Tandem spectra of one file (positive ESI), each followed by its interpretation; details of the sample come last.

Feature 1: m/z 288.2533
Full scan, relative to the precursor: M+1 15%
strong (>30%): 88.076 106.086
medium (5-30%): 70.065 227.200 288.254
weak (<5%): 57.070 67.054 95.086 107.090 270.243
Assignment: [M+H]+ of Lauryl diethanolamide (C16H33NO3); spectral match. CCCCCCCCCCCC(=O)N(CCO)CCO Chain isomers are possible. Class: Lipids and lipid-like molecules > Fatty Acyls. tR 1676 s. CE 53.
Peaks:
- m/z 57.070 C4H9+
- m/z 67.054 C5H7+
- m/z 70.065 C4H8N+
- m/z 88.076 C4H10NO+
- m/z 95.086 C7H11+
- m/z 106.086 C4H12NO2+
- m/z 227.200 C14H27O2+
- m/z 270.243 C16H32NO2+
- m/z 288.254 C16H34NO3+ precursor

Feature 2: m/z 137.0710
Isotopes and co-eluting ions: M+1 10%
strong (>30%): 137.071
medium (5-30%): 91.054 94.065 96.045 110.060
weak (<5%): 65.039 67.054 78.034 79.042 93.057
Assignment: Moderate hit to 1-Methylnicotinamide, C[n+]1cccc(C(N)=O)c1; C7H9N2O as [M]+. The formula is firmer than the structure. Belongs to Pyridines and derivatives. tR 1671 s. CE 53.
Peaks:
- m/z 65.039 C5H5+
- m/z 67.054 C5H7+
- m/z 78.034 C5H4N+
- m/z 93.057 C6H7N+•
- m/z 94.065 C6H8N+
- m/z 96.045 C5H6NO+
- m/z 110.060 C6H8NO+
- m/z 137.071 C7H9N2O+ precursor

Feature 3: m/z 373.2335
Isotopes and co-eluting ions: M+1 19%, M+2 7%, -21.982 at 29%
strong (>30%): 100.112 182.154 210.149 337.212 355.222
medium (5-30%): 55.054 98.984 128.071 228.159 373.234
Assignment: The ion is C18H33N2O6+. tR 1669 s. CE 53.
Peaks:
- m/z 55.054 C4H7+
- m/z 100.112 C6H14N+
- m/z 128.071 C6H10NO2+
- m/z 182.154 C11H20NO+
- m/z 210.149 C12H20NO2+
- m/z 228.159 C12H22NO3+
- m/z 337.212 C18H29N2O4+
- m/z 355.222 C18H31N2O5+
- m/z 373.234 C18H33N2O6+ precursor

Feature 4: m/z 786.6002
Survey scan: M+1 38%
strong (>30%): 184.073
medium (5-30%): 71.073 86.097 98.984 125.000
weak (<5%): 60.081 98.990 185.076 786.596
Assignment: phosphatidylcholine; PC 36:2; C44H84NO8P; [M+H]+. tR 1666 s. CE 53.
Peaks:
- m/z 60.081 C3H10N+
- m/z 86.097 C5H12N+
- m/z 98.984 H4O4P+
- m/z 125.000 C2H6O4P+
- m/z 184.073 C5H15NO4P+
- m/z 786.596 C44H85NO8P+ precursor

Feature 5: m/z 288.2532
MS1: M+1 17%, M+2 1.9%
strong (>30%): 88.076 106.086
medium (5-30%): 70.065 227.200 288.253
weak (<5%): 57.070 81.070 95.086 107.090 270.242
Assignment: C16H33NO3, seen as [M+H]+. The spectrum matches Lauryl diethanolamide, CCCCCCCCCCCC(=O)N(CCO)CCO (MSI level 2). The spectrum does not place double bonds or branches. (Lipids and lipid-like molecules > Fatty Acyls). tR 1638 s. CE 53.
Peaks:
- m/z 57.070 C4H9+
- m/z 70.065 C4H8N+
- m/z 81.070 C6H9+
- m/z 88.076 C4H10NO+
- m/z 95.086 C7H11+
- m/z 106.086 C4H12NO2+
- m/z 227.200 C14H27O2+
- m/z 270.242 C16H32NO2+
- m/z 288.253 C16H34NO3+ precursor

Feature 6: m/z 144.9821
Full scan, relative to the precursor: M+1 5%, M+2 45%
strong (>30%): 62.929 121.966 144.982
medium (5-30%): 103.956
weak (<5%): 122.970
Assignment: Not annotated. tR 1662 s. CE 53.

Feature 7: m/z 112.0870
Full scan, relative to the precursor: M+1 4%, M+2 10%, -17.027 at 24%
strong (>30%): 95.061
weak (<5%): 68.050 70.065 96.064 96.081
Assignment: The ion is C5H10N3+. tR 1682 s. CE 53.
Peaks:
- m/z 68.050 C4H6N+
- m/z 70.065 C4H8N+
- m/z 95.061 C5H7N2+

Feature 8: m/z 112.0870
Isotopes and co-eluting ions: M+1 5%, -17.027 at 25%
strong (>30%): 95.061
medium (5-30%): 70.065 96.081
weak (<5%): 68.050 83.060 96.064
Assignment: The ion is C5H10N3+. tR 1637 s. CE 53.
Peaks:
- m/z 68.050 C4H6N+
- m/z 70.065 C4H8N+
- m/z 95.061 C5H7N2+

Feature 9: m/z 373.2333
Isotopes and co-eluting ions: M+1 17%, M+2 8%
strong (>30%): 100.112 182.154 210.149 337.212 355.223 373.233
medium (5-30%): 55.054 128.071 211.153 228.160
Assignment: The ion is C18H33N2O6+. tR 1683 s. CE 53.
Peaks:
- m/z 55.054 C4H7+
- m/z 100.112 C6H14N+
- m/z 128.071 C6H10NO2+
- m/z 182.154 C11H20NO+
- m/z 210.149 C12H20NO2+
- m/z 228.160 C12H22NO3+
- m/z 337.212 C18H29N2O4+
- m/z 355.223 C18H31N2O5+
- m/z 373.233 C18H33N2O6+ precursor

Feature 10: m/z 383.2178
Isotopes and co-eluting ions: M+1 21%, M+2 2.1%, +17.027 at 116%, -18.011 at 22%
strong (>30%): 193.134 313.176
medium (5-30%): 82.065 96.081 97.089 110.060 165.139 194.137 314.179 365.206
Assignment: The ion is C19H31N2O6+. Another ion of the same compound would help confirm this. tR 1635 s. CE 53.
Peaks:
- m/z 82.065 C5H8N+
- m/z 96.081 C6H10N+
- m/z 110.060 C6H8NO+
- m/z 165.139 C10H17N2+
- m/z 193.134 C11H17N2O+
- m/z 313.176 C15H25N2O5+

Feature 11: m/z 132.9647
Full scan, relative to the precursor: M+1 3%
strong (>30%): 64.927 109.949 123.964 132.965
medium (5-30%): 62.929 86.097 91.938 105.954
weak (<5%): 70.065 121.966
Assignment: Unknown. tR 1637 s. CE 53.

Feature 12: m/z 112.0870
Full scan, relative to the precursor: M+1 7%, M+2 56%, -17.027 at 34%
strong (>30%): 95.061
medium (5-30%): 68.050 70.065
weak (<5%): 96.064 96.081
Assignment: C5H10N3+; most likely C5H9N3 as [M+H]+. No structure assigned. tR 1658 s. CE 53.
Peaks:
- m/z 68.050 C4H6N+
- m/z 70.065 C4H8N+
- m/z 95.061 C5H7N2+
Ranked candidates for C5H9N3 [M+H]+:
- Histamine, NCCc1c[nH]cn1: 0.41
- something else: 0.59

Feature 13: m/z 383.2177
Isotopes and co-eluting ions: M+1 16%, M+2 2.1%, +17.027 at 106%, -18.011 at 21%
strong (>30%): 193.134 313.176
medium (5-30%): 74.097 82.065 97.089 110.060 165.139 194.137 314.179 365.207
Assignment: Best ion formula, uncertain: C19H31N2O6+. Another ion of the same compound would help confirm this. tR 1668 s. CE 53.
Peaks:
- m/z 74.097 C4H12N+
- m/z 82.065 C5H8N+
- m/z 110.060 C6H8NO+
- m/z 165.139 C10H17N2+
- m/z 193.134 C11H17N2O+
- m/z 313.176 C15H25N2O5+
- m/z 365.207 C19H29N2O5+

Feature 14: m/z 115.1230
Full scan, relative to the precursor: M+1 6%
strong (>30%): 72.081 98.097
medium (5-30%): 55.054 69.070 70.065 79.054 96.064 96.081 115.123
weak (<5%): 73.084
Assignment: C6H15N2+; most likely C6H14N2 as [M+H]+. No structure assigned. tR 1650 s. CE 53.
Peaks:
- m/z 55.054 C4H7+
- m/z 69.070 C5H9+
- m/z 70.065 C4H8N+
- m/z 72.081 C4H10N+
- m/z 98.097 C6H12N+
- m/z 115.123 C6H15N2+ precursor

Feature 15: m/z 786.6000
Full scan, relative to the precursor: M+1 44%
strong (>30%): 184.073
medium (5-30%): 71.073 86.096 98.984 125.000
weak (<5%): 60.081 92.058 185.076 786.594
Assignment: [M+H]+ of PC 36:2, C44H84NO8P (rule-based lipid annotation). tR 1681 s. CE 53.
Peaks:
- m/z 60.081 C3H10N+
- m/z 86.096 C5H12N+
- m/z 98.984 H4O4P+
- m/z 125.000 C2H6O4P+
- m/z 184.073 C5H15NO4P+
- m/z 786.594 C44H85NO8P+ precursor

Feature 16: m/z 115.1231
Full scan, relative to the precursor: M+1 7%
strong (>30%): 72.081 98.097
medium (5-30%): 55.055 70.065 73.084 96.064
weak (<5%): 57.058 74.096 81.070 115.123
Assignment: C6H15N2+; most likely C6H14N2 as [M+H]+. No structure assigned. tR 1675 s. CE 53.
Peaks:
- m/z 55.055 C4H7+
- m/z 70.065 C4H8N+
- m/z 72.081 C4H10N+
- m/z 98.097 C6H12N+
- m/z 115.123 C6H15N2+ precursor

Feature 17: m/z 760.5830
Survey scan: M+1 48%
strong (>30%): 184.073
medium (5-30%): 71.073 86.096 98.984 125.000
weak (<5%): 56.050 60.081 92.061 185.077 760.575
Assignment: Level 3: PC 34:1 | C42H82NO8P | [M+H]+. Sum composition; the individual chains are not resolved. tR 1674 s. CE 53.
Peaks:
- m/z 60.081 C3H10N+
- m/z 86.096 C5H12N+
- m/z 98.984 H4O4P+
- m/z 125.000 C2H6O4P+
- m/z 184.073 C5H15NO4P+

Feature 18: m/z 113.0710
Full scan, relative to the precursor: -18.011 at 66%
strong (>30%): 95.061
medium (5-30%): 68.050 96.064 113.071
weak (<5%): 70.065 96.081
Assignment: C5H9N2O+; most likely C5H8N2O as [M+H]+. No structure assigned. Likely class: Azoles. tR 1682 s. CE 53.
Peaks:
- m/z 68.050 C4H6N+
- m/z 70.065 C4H8N+
- m/z 95.061 C5H7N2+
- m/z 113.071 C5H9N2O+ precursor
Ranked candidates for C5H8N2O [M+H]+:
- OCCc1c[nH]cn1: 0.25
- something else: 0.75

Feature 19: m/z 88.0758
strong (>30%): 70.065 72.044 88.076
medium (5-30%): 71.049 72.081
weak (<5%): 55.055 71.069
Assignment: The ion is C4H10NO+. tR 1689 s. CE 53.
Peaks:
- m/z 70.065 C4H8N+
- m/z 71.049 C4H7O+
- m/z 72.044 C3H6NO+
- m/z 88.076 C4H10NO+ precursor

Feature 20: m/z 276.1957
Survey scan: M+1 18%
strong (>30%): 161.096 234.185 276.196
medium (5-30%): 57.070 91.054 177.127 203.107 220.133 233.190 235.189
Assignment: C17H26NO2+; most likely C17H25NO2 as [M+H]+. No structure assigned. tR 1654 s. CE 53.
Peaks:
- m/z 57.070 C4H9+
- m/z 91.054 C7H7+
- m/z 161.096 C11H13O+
- m/z 177.127 C12H17O+
- m/z 203.107 C13H15O2+
- m/z 220.133 C13H18NO2+
- m/z 233.190 C16H25O+
- m/z 234.185 C15H24NO+
- m/z 276.196 C17H26NO2+ precursor

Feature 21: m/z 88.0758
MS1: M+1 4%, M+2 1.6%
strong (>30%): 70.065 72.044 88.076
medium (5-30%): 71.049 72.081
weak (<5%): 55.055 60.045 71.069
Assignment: The ion is C4H10NO+. Possibly formed in the source. tR 1667 s. CE 53.
Peaks:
- m/z 70.065 C4H8N+
- m/z 71.049 C4H7O+
- m/z 72.044 C3H6NO+
- m/z 88.076 C4H10NO+ precursor

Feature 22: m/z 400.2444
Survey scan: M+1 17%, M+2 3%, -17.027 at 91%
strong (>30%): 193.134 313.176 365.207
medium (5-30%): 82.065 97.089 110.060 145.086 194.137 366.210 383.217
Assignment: C19H34N3O6+; most likely C19H30N2O6 as [M+NH4]+. No structure assigned. tR 1664 s. CE 53.
Peaks:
- m/z 82.065 C5H8N+
- m/z 110.060 C6H8NO+
- m/z 145.086 C7H13O3+
- m/z 193.134 C11H17N2O+
- m/z 313.176 C15H25N2O5+
- m/z 365.207 C19H29N2O5+
- m/z 383.217 C19H31N2O6+

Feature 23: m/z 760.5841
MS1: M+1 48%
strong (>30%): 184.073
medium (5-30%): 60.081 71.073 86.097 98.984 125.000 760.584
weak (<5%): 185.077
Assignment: Fragments are those of a phosphatidylcholine. Mass fits PC 34:1, C42H82NO8P, as [M+H]+. tR 1688 s. CE 53.
Peaks:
- m/z 60.081 C3H10N+
- m/z 86.097 C5H12N+
- m/z 98.984 H4O4P+
- m/z 125.000 C2H6O4P+
- m/z 184.073 C5H15NO4P+
- m/z 760.584 C42H83NO8P+ precursor

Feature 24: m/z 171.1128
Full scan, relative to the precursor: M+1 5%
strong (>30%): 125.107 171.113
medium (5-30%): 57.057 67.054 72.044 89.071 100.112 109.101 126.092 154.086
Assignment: The ion is C8H15N2O2+. tR 1670 s. CE 53.
Peaks:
- m/z 67.054 C5H7+
- m/z 72.044 C3H6NO+
- m/z 89.071 C3H9N2O+
- m/z 100.112 C6H14N+
- m/z 125.107 C7H13N2+
- m/z 126.092 C7H12NO+
- m/z 154.086 C8H12NO2+
- m/z 171.113 C8H15N2O2+ precursor

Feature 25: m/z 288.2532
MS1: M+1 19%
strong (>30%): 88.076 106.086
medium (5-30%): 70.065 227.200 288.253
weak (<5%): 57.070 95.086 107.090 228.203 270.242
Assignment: C16H33NO3, seen as [M+H]+. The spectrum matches Lauryl diethanolamide, CCCCCCCCCCCC(=O)N(CCO)CCO (MSI level 2). Chain isomers are possible. Compound class: Lipids and lipid-like molecules / Fatty Acyls. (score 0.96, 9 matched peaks). tR 1663 s. CE 53.
Peaks:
- m/z 57.070 C4H9+
- m/z 70.065 C4H8N+
- m/z 88.076 C4H10NO+
- m/z 95.086 C7H11+
- m/z 106.086 C4H12NO2+
- m/z 227.200 C14H27O2+
- m/z 270.242 C16H32NO2+
- m/z 288.253 C16H34NO3+ precursor

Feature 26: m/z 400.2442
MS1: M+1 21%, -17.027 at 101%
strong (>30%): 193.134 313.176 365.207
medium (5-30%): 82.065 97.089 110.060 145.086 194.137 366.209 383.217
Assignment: C19H34N3O6+; most likely C19H30N2O6 as [M+NH4]+. No structure assigned. tR 1651 s. CE 53.
Peaks:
- m/z 82.065 C5H8N+
- m/z 110.060 C6H8NO+
- m/z 145.086 C7H13O3+
- m/z 193.134 C11H17N2O+
- m/z 313.176 C15H25N2O5+
- m/z 365.207 C19H29N2O5+
- m/z 383.217 C19H31N2O6+

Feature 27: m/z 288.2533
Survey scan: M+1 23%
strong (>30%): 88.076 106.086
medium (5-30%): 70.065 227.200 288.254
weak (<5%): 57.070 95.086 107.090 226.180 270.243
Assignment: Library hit: Lauryl diethanolamide; C16H33NO3; [M+H]+; CCCCCCCCCCCC(=O)N(CCO)CCO. The spectrum does not place double bonds or branches. Belongs to Fatty Acyls. tR 1690 s. CE 53.
Peaks:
- m/z 57.070 C4H9+
- m/z 70.065 C4H8N+
- m/z 88.076 C4H10NO+
- m/z 95.086 C7H11+
- m/z 106.086 C4H12NO2+
- m/z 227.200 C14H27O2+
- m/z 270.243 C16H32NO2+
- m/z 288.254 C16H34NO3+ precursor

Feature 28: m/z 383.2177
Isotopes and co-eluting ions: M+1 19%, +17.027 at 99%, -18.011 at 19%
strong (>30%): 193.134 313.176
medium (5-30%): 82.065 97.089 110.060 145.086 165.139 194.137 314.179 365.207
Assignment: Best ion formula, uncertain: C19H31N2O6+. Another ion of the same compound would help confirm this. tR 1651 s. CE 53.
Peaks:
- m/z 82.065 C5H8N+
- m/z 110.060 C6H8NO+
- m/z 145.086 C7H13O3+
- m/z 165.139 C10H17N2+
- m/z 193.134 C11H17N2O+
- m/z 313.176 C15H25N2O5+
- m/z 365.207 C19H29N2O5+

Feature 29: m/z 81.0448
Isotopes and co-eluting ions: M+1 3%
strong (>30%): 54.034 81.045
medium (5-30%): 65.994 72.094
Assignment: C4H5N2+; most likely C4H4N2 as [M+H]+. No structure assigned. tR 1663 s. CE 53.
Peaks:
- m/z 54.034 C3H4N+
- m/z 81.045 C4H5N2+ precursor
Ranked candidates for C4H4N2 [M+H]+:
- Pyrimidine, c1cncnc1: 0.35
- Pyrazine, c1cnccn1: 0.28
- Pyridazine, c1ccnnc1: 0.10
- something else: 0.27

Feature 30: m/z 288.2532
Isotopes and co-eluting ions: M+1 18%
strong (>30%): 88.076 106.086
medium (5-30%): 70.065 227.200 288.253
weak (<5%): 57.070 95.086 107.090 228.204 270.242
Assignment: Putatively Lauryl diethanolamide (C16H33NO3, [M+H]+): CCCCCCCCCCCC(=O)N(CCO)CCO Chain, branch and double-bond positions are not determined. (Lipids and lipid-like molecules > Fatty Acyls). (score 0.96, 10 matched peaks). tR 1651 s. CE 53.
Peaks:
- m/z 57.070 C4H9+
- m/z 70.065 C4H8N+
- m/z 88.076 C4H10NO+
- m/z 95.086 C7H11+
- m/z 106.086 C4H12NO2+
- m/z 227.200 C14H27O2+
- m/z 288.253 C16H34NO3+ precursor

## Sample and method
Instrument: Thermo Q Exactive Orbitrap
Study design: Ovarian cancer cell lines OVCAR-5 and CaOV3 and their carboplatin-resistant derivatives were compared by untargeted metabolomics to find features of chemoresistance. Media-only controls, extraction blanks and pooled QCs were also run.
Run type: pooled QC
Method: MS/MS positive mode
This injection: material: Cultured cells; chromatography: HILIC; SeQuant ZIC-pHILIC (150 x 4.2 mm, 5 um)
Title: Chemoresistant Cancer Cell Lines are Characterized by Migratory, Amino Acid Metabolism, Protein Catabolism and IFN1 Signalling Perturbations
Accession: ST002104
